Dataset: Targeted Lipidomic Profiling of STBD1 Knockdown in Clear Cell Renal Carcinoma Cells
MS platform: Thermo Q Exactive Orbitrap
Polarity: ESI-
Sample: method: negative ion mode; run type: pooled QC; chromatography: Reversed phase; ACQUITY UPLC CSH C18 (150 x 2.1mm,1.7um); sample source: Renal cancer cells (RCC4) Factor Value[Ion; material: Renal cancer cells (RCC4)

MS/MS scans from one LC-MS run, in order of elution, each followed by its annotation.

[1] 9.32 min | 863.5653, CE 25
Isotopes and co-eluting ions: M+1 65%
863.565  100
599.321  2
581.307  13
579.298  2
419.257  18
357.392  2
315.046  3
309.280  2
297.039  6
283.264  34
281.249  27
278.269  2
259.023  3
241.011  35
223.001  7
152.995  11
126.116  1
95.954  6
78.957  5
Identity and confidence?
Level 3: PI 18:0_18:1 | C45H85O13P | [M-H]-.
Annotated peaks: 863.565 = C45H84O13P- (precursor) | 599.321 = C27H52O12P- | 419.257 = C21H40O6P- | 309.280 = C20H37O2- | 283.264 = C18H35O2- | 281.249 = C18H33O2- | 259.023 = C6H12O9P- | 241.011 = C6H10O8P- | 223.001 = C6H8O7P- | 152.995 = C3H6O5P-

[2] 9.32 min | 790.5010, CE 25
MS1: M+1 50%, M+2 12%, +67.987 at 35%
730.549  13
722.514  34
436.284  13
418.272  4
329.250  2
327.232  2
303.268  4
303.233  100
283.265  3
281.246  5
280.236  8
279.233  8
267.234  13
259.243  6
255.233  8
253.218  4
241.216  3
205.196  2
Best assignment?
[M-H+HCOONa]- of PE O-36:5, C41H74NO7P. Another ion of the same compound would help confirm this. Estimated probability 0.92.
Annotated peaks: 722.514 = C41H73NO7P- loss of CHNaO2 | 303.268 = C21H35O- | 303.233 = C20H31O2- | 281.246 = C16H34NaO2- | 279.233 = C18H31O2- | 267.234 = C17H31O2- | 259.243 = C19H31- | 255.233 = C16H31O2- | 253.218 = C16H29O2-

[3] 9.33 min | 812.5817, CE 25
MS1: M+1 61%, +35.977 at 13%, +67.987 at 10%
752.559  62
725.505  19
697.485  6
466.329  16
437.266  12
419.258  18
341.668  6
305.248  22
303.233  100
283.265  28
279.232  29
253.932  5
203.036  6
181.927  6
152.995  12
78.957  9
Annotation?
Ion C45H83NO9P-, likely [M+HCOO]- of C44H82NO7P; structure open. Class: Glycerophospholipids. Estimated probability 0.94.
Annotated peaks: 752.559 = C43H79NO7P- loss of C2H4O2 | 466.329 = C23H49NO6P- | 305.248 = C20H33O2- | 303.233 = C20H31O2- | 283.265 = C18H35O2- | 279.232 = C18H31O2- | 203.036 = C11H7O4- | 152.995 = C3H6O5P-

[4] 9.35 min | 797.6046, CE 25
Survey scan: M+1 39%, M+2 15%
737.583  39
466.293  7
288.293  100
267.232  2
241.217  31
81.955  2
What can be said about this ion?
Not annotated.

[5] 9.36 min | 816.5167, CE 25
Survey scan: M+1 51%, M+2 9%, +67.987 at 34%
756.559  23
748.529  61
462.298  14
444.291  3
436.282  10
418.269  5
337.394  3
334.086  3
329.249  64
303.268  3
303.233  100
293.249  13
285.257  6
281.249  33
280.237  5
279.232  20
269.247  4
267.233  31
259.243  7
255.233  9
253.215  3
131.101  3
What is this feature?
[M-H+HCOONa]- of PE O-38:6, C43H76NO7P. Another ion of the same compound would help confirm this. Estimated probability 0.90.
Annotated peaks: 748.529 = C43H75NO7P- loss of CHNaO2 | 418.269 = C19H42NNaO5P- | 329.249 = C22H33O2- | 303.233 = C20H31O2- | 293.249 = C19H33O2- | 281.249 = C18H33O2- | 279.232 = C18H31O2- | 267.233 = C17H31O2- | 259.243 = C19H31- | 255.233 = C16H31O2-

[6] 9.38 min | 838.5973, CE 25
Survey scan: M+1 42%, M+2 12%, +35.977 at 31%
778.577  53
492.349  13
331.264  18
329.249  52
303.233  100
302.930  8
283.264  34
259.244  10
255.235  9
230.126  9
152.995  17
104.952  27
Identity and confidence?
Ion C47H85NO9P-, likely [M+HCOO]- of C46H84NO7P; structure open. Class: Glycerophospholipids. Estimated probability 0.92.
Annotated peaks: 778.577 = C45H81NO7P- loss of C2H4O2 | 331.264 = C22H35O2- | 329.249 = C22H33O2- | 303.233 = C20H31O2- | 283.264 = C18H35O2- | 259.244 = C19H31- | 152.995 = C3H6O5P-

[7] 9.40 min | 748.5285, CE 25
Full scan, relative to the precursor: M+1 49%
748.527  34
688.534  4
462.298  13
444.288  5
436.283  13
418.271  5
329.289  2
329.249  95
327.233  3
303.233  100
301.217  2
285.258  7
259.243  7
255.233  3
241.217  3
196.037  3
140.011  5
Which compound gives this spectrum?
Composition C43H75NO7P-; not identified further. Class: Glycerophospholipids. Estimated probability 1.00.
Annotated peaks: 748.527 = C43H75NO7P- (precursor) | 462.298 = C23H45NO6P- | 444.288 = C23H43NO5P- | 436.283 = C21H43NO6P- | 329.249 = C22H33O2- | 303.233 = C20H31O2- | 285.258 = C21H33- | 259.243 = C19H31- | 140.011 = C2H7NO4P-

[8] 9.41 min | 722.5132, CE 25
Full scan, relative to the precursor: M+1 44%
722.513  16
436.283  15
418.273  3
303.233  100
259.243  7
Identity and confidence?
Ion C41H73NO7P-, likely [M-H]- of C41H74NO7P; structure open. Class: Glycerophospholipids. Estimated probability 1.00.
Annotated peaks: 722.513 = C41H73NO7P- (precursor) | 436.283 = C21H43NO6P- | 303.233 = C20H31O2- | 259.243 = C19H31-

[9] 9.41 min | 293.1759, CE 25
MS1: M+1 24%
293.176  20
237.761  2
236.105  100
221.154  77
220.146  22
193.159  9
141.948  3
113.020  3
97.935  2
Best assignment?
Composition C17H25O4-; not identified further. Estimated probability 1.00.
Annotated peaks: 293.176 = C17H25O4- (precursor) | 236.105 = C13H16O4-• | 221.154 = C14H21O2- loss of C3H4O2 | 220.146 = C14H20O2-• | 193.159 = C13H21O- loss of C4H4O3

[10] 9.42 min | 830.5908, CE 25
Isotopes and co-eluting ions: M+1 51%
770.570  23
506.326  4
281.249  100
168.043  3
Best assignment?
phosphatidylcholine; PC 18:1_18:1; C44H84NO8P; [M+HCOO]-.
Annotated peaks: 770.570 = C43H81NO8P- loss of C2H4O2 | 506.326 = C25H49NO7P- | 281.249 = C18H33O2-

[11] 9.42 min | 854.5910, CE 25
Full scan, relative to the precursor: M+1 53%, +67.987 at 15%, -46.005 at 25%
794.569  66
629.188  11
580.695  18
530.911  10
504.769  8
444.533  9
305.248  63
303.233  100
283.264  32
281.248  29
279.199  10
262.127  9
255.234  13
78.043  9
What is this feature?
phosphatidylcholine; PC 38:4; C46H84NO8P; [M+HCOO]-.
Annotated peaks: 794.569 = C45H81NO8P- loss of C2H4O2 | 305.248 = C20H33O2- | 303.233 = C20H31O2- | 283.264 = C18H35O2- | 281.248 = C18H33O2-

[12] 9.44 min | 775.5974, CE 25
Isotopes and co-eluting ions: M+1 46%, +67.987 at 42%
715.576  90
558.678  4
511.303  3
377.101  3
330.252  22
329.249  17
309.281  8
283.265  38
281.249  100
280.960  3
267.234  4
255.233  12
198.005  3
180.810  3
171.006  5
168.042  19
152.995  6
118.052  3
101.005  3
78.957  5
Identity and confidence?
Lipid: SM 36:1;O2 (C41H83N2O6P, [M+HCOO]-).
Annotated peaks: 715.576 = C40H80N2O6P- loss of C2H4O2 | 329.249 = C22H33O2- | 283.265 = C18H35O2- | 281.249 = C18H33O2- | 255.233 = C16H31O2- | 171.006 = C3H8O6P- | 168.042 = C4H11NO4P- | 152.995 = C3H6O5P-

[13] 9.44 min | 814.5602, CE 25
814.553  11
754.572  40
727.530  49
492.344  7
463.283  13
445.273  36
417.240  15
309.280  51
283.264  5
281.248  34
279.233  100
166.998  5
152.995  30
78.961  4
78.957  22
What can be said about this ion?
[M-H]- of PS 38:2, C44H82NO10P. Estimated probability 0.99.
Annotated peaks: 814.553 = C44H81NO10P- (precursor) | 463.283 = C23H44O7P- | 445.273 = C23H42O6P- | 417.240 = C21H38O6P- | 309.280 = C20H37O2- | 283.264 = C18H35O2- | 281.248 = C18H33O2- | 279.233 = C18H31O2- | 152.995 = C3H6O5P-

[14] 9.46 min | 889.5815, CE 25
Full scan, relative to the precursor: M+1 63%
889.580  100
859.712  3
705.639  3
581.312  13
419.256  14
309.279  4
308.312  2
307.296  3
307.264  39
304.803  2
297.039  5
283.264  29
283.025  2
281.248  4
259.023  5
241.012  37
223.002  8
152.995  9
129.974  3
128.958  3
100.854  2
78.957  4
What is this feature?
PI 18:0_20:2, C47H87O13P, [M-H]-; phosphatidylinositol by its class-specific fragments.
Annotated peaks: 889.580 = C47H86O13P- (precursor) | 705.639 = C45H85O5- loss of C2HO8P | 419.256 = C21H40O6P- | 309.279 = C20H37O2- | 307.264 = C20H35O2- | 297.039 = C9H14O9P- | 283.264 = C18H35O2- | 281.248 = C18H33O2- | 241.012 = C6H10O8P- | 223.002 = C6H8O7P- | 152.995 = C3H6O5P-

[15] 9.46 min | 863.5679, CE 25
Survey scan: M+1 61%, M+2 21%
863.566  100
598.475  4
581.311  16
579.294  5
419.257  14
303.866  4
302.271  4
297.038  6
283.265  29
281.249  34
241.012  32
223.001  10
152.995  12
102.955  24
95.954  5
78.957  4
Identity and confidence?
Head-group and chain ions give phosphatidylinositol: PI 18:0_18:1, C45H85O13P, [M-H]-.
Annotated peaks: 863.566 = C45H84O13P- (precursor) | 579.294 = C27H48O11P- | 419.257 = C21H40O6P- | 297.038 = C9H14O9P- | 283.265 = C18H35O2- | 281.249 = C18H33O2- | 241.012 = C6H10O8P- | 223.001 = C6H8O7P- | 152.995 = C3H6O5P-

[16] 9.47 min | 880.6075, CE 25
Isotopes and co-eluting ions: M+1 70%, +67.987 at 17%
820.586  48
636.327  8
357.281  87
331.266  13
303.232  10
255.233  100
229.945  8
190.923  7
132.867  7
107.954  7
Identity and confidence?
PC 16:0_24:5, C48H86NO8P, [M+HCOO]-; phosphatidylcholine by its class-specific fragments.
Annotated peaks: 820.586 = C47H83NO8P- loss of C2H4O2 | 357.281 = C24H37O2- | 303.232 = C20H31O2- | 255.233 = C16H31O2-

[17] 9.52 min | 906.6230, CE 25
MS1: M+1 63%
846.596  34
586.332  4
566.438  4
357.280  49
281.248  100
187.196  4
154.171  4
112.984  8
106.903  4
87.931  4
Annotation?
Composition C51H89NO10P-; not identified further. Class: Glycerophospholipids. Estimated probability 0.99.
Annotated peaks: 357.280 = C24H37O2- | 281.248 = C18H33O2-

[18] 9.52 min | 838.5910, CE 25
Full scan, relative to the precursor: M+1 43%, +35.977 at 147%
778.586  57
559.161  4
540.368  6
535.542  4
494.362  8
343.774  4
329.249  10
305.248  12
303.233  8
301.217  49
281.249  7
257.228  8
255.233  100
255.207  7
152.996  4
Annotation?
Unassigned.

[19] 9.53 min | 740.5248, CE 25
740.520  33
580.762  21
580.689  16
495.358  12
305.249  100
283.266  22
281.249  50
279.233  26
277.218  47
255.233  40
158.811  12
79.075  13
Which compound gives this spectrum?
Ion C41H75NO8P-, likely [M-H]- of C41H76NO8P; structure open. Class: Glycerophospholipids. Estimated probability 0.95.
Annotated peaks: 740.520 = C41H75NO8P- (precursor) | 305.249 = C20H33O2- | 281.249 = C18H33O2- | 279.233 = C18H31O2- | 277.218 = C18H29O2- | 255.233 = C16H31O2-

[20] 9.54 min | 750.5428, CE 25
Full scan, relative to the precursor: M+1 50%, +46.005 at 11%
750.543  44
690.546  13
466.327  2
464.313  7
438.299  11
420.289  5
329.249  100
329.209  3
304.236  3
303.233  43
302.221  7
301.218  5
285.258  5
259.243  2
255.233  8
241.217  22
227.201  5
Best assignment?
Ion C43H77NO7P-, likely [M-H]- of C43H78NO7P; structure open. Class: Glycerophospholipids. Estimated probability 0.96.
Annotated peaks: 750.543 = C43H77NO7P- (precursor) | 464.313 = C23H47NO6P- | 438.299 = C21H45NO6P- | 420.289 = C21H43NO5P- | 329.249 = C22H33O2- | 303.233 = C20H31O2- | 301.218 = C20H29O2- | 285.258 = C21H33- | 255.233 = C16H31O2- | 241.217 = C15H29O2- | 227.201 = C14H27O2-

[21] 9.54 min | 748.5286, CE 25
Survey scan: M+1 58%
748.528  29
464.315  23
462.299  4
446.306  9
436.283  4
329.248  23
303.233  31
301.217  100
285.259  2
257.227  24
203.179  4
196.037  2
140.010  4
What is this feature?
Composition C43H75NO7P-; not identified further. Class: Glycerophospholipids. Estimated probability 1.00.
Annotated peaks: 748.528 = C43H75NO7P- (precursor) | 464.315 = C23H47NO6P- | 329.248 = C22H33O2- | 303.233 = C20H31O2- | 301.217 = C20H29O2- | 257.227 = C19H29-

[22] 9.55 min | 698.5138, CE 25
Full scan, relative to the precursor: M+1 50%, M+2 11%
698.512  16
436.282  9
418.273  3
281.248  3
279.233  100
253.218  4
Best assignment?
Ion C39H73NO7P-, likely [M-H]- of C39H74NO7P; structure open. Class: Glycerophospholipids. Estimated probability 0.98.
Annotated peaks: 698.512 = C39H73NO7P- (precursor) | 279.233 = C18H31O2- | 253.218 = C16H29O2-

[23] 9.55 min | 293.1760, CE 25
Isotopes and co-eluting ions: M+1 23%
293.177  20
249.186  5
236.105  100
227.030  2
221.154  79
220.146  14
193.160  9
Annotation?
Composition C17H25O4-; not identified further. Estimated probability 1.00.
Annotated peaks: 293.177 = C17H25O4- (precursor) | 249.186 = C16H25O2- loss of CO2 | 236.105 = C13H16O4-• | 221.154 = C14H21O2- loss of C3H4O2 | 220.146 = C14H20O2-• | 193.160 = C13H21O- loss of C4H4O3

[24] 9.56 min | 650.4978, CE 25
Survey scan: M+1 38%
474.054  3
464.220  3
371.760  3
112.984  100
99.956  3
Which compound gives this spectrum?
Not annotated.

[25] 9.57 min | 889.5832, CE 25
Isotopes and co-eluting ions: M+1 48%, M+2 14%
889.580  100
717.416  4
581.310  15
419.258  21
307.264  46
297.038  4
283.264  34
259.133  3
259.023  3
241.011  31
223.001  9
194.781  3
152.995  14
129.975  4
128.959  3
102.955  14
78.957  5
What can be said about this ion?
Level 3: PI 18:0_20:2 | C47H87O13P | [M-H]-.
Annotated peaks: 889.580 = C47H86O13P- (precursor) | 581.310 = C27H50O11P- | 419.258 = C28H35O3- | 307.264 = C20H35O2- | 297.038 = C9H14O9P- | 283.264 = C18H35O2- | 259.133 = C16H19O3- | 259.023 = C6H12O9P- | 241.011 = C6H10O8P- | 223.001 = C6H8O7P- | 152.995 = C3H6O5P-
